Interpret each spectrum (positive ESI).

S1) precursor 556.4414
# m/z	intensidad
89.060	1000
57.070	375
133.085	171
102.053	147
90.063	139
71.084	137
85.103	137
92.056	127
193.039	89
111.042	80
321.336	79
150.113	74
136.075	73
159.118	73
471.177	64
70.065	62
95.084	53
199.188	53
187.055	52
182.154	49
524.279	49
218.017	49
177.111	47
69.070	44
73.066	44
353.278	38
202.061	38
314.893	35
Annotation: Peaks explained: 150.113 C6H16NO3+, 133.085 C6H13O3+, 89.060 C4H9O2+, 57.070 C4H9+. Likely formula C28H58O9 ([M+NH4]+, ion C28H62NO9+). Observed at 4.9 min.
Ranked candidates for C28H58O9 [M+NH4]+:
Octaethylene glycol monododecyl ether, CCCCCCCCCCCCOCCOCCOCCOCCOCCOCCOCCOCCO 0.49
CCCCCCOCCOCCOCCOCCOCCOCCOCCOCCOCCCCCC 0.05
none of these 0.46

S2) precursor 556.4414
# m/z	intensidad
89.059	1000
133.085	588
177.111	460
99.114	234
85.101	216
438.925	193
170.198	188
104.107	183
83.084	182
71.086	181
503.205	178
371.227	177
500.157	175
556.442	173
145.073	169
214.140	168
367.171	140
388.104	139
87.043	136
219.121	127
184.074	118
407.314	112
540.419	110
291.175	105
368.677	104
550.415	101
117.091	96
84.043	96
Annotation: Main product ions: 371.227 C16H35O9+, 177.111 C8H17O4+, 133.085 C6H13O3+, 89.059 C4H9O2+, 85.101 C6H13+, 71.086 C5H11+. Likely formula C28H58O9 ([M+NH4]+, ion C28H62NO9+). Observed at 5.1 min.
Ranked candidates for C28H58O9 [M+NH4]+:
Octaethylene glycol monododecyl ether, CCCCCCCCCCCCOCCOCCOCCOCCOCCOCCOCCOCCO 0.49
CCCCCCOCCOCCOCCOCCOCCOCCOCCOCCOCCCCCC 0.04
none of these 0.47

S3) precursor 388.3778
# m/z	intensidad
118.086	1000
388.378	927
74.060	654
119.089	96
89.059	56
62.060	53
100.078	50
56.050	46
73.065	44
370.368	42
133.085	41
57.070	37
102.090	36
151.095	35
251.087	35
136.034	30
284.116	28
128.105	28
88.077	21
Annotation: Fragments: 118.086 C5H12NO2+, 74.060 C3H8NO+, 73.065 C4H9O+, 62.060 C2H8NO+. Formula only (level 4): C23H49NO3, [M+H]+. Observed at 4.4 min.

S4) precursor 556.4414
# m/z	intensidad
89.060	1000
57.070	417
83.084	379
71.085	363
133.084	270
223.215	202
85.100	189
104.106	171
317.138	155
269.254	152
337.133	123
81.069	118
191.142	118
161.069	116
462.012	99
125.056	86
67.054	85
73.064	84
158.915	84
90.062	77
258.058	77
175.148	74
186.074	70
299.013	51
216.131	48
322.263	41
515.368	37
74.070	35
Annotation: Fragment formulas: 89.060 C4H9O2+, 83.084 C6H11+, 71.085 C5H11+, 57.070 C4H9+. Likely formula C28H58O9 ([M+NH4]+, ion C28H62NO9+). Observed at 4.4 min.
Ranked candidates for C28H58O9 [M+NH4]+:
Octaethylene glycol monododecyl ether, CCCCCCCCCCCCOCCOCCOCCOCCOCCOCCOCCOCCO 0.49
CCCCCCOCCOCCOCCOCCOCCOCCOCCOCCOCCCCCC 0.05
CCCCCCCCCCCCC(O)COCCOCCOCCOCCOCCOCCOCCO 0.03
none of these 0.43

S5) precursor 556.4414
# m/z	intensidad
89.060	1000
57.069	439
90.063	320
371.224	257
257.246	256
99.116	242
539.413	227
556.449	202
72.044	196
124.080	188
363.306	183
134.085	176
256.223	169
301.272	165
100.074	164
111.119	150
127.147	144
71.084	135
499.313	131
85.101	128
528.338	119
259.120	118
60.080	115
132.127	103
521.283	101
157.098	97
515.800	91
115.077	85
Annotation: Fragments: 539.413 C28H59O9+, 371.224 C16H35O9+, 257.246 C16H33O2+, 99.116 C7H15+, 89.060 C4H9O2+, 57.069 C4H9+. Likely formula C28H58O9 ([M+NH4]+, ion C28H62NO9+). Class: Organooxygen compounds. Observed at 5.0 min.
Ranked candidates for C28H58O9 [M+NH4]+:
Octaethylene glycol monododecyl ether, CCCCCCCCCCCCOCCOCCOCCOCCOCCOCCOCCOCCO 0.49
CCCCCCOCCOCCOCCOCCOCCOCCOCCOCCOCCCCCC 0.06
CCCCCCCOCCOCCOCCOCCOCCOCCOCCOCCOCCCCC 0.04
none of these 0.41

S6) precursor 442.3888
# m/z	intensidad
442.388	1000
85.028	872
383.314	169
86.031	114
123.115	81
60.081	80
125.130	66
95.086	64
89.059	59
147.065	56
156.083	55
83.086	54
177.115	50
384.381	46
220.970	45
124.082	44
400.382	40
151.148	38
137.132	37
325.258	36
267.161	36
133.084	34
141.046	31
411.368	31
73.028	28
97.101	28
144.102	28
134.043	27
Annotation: Fragment formulas: 383.314 C23H43O4+, 85.028 C4H5O2+. CAR 19:0, C26H51NO4, [M+H]+; acylcarnitine by its class-specific fragments. Branching and the place of the chain on the backbone are not determined. Observed at 4.9 min.

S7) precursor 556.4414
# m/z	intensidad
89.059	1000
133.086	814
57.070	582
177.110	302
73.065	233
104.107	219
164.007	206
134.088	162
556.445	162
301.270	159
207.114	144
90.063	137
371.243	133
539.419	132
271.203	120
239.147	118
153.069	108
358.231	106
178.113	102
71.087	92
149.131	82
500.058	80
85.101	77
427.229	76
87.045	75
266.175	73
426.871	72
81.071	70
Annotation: Fragments: 271.203 C19H27O+, 239.147 C10H23O6+, 133.086 C6H13O3+, 89.059 C4H9O2+, 73.065 C4H9O+, 57.070 C4H9+. The ion is C28H62NO9+. Observed at 5.2 min.

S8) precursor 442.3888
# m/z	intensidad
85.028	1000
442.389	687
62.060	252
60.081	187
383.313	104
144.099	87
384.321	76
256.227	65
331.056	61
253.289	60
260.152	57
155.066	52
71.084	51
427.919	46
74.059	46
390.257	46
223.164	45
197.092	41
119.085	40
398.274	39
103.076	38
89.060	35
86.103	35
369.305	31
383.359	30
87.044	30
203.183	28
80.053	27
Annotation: Peaks explained: 383.313 C23H43O4+, 256.227 C15H30NO2+, 253.289 C18H37+, 85.028 C4H5O2+, 62.060 C2H8NO+, 60.081 C3H10N+. Level 3: CAR 19:0 | C26H51NO4 | [M+H]+. Observed at 4.8 min.

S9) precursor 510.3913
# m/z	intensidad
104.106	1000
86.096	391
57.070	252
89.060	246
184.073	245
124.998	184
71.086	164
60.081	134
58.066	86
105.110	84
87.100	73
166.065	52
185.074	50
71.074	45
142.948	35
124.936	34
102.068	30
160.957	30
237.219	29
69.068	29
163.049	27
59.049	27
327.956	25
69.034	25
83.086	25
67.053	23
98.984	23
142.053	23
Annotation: Assigned ions: 104.106 C5H14NO+, 86.096 C5H12N+, 57.070 C4H9+. Tentative composition C26H57NO6P+. Observed at 4.6 min.

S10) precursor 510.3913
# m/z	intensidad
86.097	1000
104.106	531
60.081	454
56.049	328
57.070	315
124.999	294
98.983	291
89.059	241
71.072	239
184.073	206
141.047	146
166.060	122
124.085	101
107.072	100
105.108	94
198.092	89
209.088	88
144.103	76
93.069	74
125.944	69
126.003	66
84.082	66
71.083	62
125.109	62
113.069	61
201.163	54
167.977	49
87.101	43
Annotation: Main product ions: 124.999 C2H6O4P+, 104.106 C5H14NO+, 86.097 C5H12N+, 60.081 C3H10N+, 57.070 C4H9+, 56.049 C3H6N+. Tentative composition C26H57NO6P+. Observed at 4.7 min.

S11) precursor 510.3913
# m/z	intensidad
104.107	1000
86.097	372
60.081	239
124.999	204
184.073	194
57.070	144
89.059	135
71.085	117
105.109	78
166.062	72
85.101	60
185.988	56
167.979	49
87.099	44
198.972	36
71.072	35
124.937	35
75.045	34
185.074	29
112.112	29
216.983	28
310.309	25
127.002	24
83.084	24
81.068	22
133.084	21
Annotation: Characteristic ions: 104.107 choline. [M+H]+ of C26H56NO6P. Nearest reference: LPC O-18:0; the fit is partial. The spectrum gives chain length, not branching or attachment site. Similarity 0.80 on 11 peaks. Observed at 4.5 min.

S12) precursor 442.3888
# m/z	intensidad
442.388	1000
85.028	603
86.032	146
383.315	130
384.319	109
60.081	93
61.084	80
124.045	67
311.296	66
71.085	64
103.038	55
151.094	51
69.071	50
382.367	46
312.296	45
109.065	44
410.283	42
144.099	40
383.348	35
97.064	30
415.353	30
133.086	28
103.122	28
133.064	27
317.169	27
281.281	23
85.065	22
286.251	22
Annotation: Peaks explained: 383.315 C23H43O4+, 85.028 C4H5O2+. Level 3: CAR 19:0 | C26H51NO4 | [M+H]+. Observed at 5.1 min.

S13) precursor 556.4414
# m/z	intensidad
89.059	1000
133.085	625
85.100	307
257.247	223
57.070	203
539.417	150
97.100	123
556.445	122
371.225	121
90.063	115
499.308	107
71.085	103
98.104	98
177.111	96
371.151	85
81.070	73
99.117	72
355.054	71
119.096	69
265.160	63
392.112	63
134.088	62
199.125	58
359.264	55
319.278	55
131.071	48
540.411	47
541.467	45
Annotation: Fragment formulas: 133.085 C6H13O3+, 89.059 C4H9O2+, 85.100 C6H13+. Likely formula C28H58O9 ([M+NH4]+, ion C28H62NO9+). Class: Organooxygen compounds. Observed at 4.7 min.
Ranked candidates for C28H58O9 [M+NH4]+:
Octaethylene glycol monododecyl ether, CCCCCCCCCCCCOCCOCCOCCOCCOCCOCCOCCOCCO 0.49
none of these 0.51

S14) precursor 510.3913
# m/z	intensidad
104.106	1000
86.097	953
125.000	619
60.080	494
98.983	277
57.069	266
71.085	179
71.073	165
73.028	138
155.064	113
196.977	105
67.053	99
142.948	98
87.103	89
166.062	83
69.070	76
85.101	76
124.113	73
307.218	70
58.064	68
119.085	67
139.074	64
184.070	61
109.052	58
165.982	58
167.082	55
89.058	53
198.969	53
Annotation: Assigned ions: 125.000 C2H6O4P+, 104.106 C5H14NO+, 98.983 H4O4P+, 86.097 C5H12N+, 60.080 C3H10N+, 57.069 C4H9+. Tentative composition C26H57NO6P+. Class: Glycerophospholipids. Observed at 4.6 min.

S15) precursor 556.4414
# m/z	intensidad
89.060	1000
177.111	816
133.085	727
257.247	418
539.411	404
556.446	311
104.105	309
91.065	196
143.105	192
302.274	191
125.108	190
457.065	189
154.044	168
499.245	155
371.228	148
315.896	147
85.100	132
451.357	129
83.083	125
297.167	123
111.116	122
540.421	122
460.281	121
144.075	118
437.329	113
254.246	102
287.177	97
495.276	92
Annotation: Likely formula C28H58O9 ([M+NH4]+, ion C28H62NO9+). Class: Organooxygen compounds. Observed at 5.1 min.
Ranked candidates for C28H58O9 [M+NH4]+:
Octaethylene glycol monododecyl ether, CCCCCCCCCCCCOCCOCCOCCOCCOCCOCCOCCOCCO 0.49
none of these 0.51

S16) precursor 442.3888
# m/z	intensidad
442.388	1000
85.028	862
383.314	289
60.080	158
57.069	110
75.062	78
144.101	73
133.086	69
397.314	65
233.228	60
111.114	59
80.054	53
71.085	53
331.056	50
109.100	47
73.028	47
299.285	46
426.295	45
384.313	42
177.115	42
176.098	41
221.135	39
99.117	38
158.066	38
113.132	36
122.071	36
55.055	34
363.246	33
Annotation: Main product ions: 383.314 C23H43O4+, 144.101 C7H14NO2+, 85.028 C4H5O2+, 71.085 C5H11+, 60.080 C3H10N+, 57.069 C4H9+. [M+H]+ of CAR 19:0, C26H51NO4 (rule-based lipid annotation). Observed at 4.8 min.

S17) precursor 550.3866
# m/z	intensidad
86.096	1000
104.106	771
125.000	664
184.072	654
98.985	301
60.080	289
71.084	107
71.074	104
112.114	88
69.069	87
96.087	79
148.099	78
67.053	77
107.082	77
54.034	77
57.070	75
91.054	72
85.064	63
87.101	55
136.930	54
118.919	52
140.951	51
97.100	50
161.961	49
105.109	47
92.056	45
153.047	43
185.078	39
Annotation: Peaks explained: 104.106 C5H14NO+, 86.096 C5H12N+. [M+H]+ of LPC 20:1, C28H56NO7P (rule-based lipid annotation). Double-bond position and branching are not determined. Observed at 4.7 min.

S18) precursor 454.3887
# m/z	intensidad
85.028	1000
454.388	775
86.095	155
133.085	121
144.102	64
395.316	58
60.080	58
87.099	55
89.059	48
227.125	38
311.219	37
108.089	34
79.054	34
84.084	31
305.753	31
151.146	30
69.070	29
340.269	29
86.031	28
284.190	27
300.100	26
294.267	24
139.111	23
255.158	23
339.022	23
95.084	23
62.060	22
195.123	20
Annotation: Assigned ions: 144.102 C7H14NO2+, 86.095 C5H12N+, 85.028 C4H5O2+. CAR 20:1, C27H51NO4, [M+H]+; acylcarnitine by its class-specific fragments. The chain is known only by its carbons and double bonds. Observed at 4.8 min.

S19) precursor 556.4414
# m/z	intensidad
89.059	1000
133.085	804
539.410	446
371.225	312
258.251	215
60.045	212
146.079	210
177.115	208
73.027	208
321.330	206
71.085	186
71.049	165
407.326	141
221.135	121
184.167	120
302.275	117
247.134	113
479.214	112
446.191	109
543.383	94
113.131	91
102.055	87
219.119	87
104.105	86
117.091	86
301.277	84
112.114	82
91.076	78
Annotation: Fragments: 133.085 C6H13O3+, 89.059 C4H9O2+. The ion is C28H62NO9+. Class: Organooxygen compounds. Observed at 4.9 min.

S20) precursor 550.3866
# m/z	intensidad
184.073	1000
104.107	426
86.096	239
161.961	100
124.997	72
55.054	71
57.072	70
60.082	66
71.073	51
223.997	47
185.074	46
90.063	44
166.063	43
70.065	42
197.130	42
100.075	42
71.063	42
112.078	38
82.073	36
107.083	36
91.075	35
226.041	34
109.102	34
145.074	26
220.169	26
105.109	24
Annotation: Fragments: 184.073 C5H15NO4P+, 166.063 C5H13NO3P+, 104.107 C5H14NO+, 86.096 C5H12N+, 70.065 C4H8N+, 55.054 C4H7+. [M+H]+ of LPC 20:1, C28H56NO7P (rule-based lipid annotation). The chain is known only by its carbons and double bonds. Observed at 4.7 min.

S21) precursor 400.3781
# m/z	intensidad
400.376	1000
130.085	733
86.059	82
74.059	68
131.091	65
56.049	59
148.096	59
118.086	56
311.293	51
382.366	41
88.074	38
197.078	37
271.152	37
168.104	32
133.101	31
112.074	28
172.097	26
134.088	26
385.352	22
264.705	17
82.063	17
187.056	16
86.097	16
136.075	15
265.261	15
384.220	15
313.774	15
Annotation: Peaks explained: 130.085 C6H12NO2+, 86.059 C4H8NO+. Likely formula C24H49NO3 ([M+H]+, ion C24H50NO3+). Observed at 4.9 min.

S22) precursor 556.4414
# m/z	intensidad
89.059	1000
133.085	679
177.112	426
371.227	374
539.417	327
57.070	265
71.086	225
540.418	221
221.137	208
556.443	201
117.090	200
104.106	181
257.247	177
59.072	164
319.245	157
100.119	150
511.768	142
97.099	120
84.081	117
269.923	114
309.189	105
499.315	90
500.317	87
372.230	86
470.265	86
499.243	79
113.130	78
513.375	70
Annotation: Assigned ions: 371.227 C16H35O9+, 177.112 C8H17O4+, 133.085 C6H13O3+, 89.059 C4H9O2+, 71.086 C5H11+, 57.070 C4H9+. Likely formula C28H58O9 ([M+NH4]+, ion C28H62NO9+). Observed at 5.1 min.
Ranked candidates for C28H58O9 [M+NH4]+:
Octaethylene glycol monododecyl ether, CCCCCCCCCCCCOCCOCCOCCOCCOCCOCCOCCOCCO 0.49
CCCCCCOCCOCCOCCOCCOCCOCCOCCOCCOCCCCCC 0.03
none of these 0.48

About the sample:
Organism or sample type: Tunicata
Mass spectrometer: 6545 Q-TOF LC/MS
Preparation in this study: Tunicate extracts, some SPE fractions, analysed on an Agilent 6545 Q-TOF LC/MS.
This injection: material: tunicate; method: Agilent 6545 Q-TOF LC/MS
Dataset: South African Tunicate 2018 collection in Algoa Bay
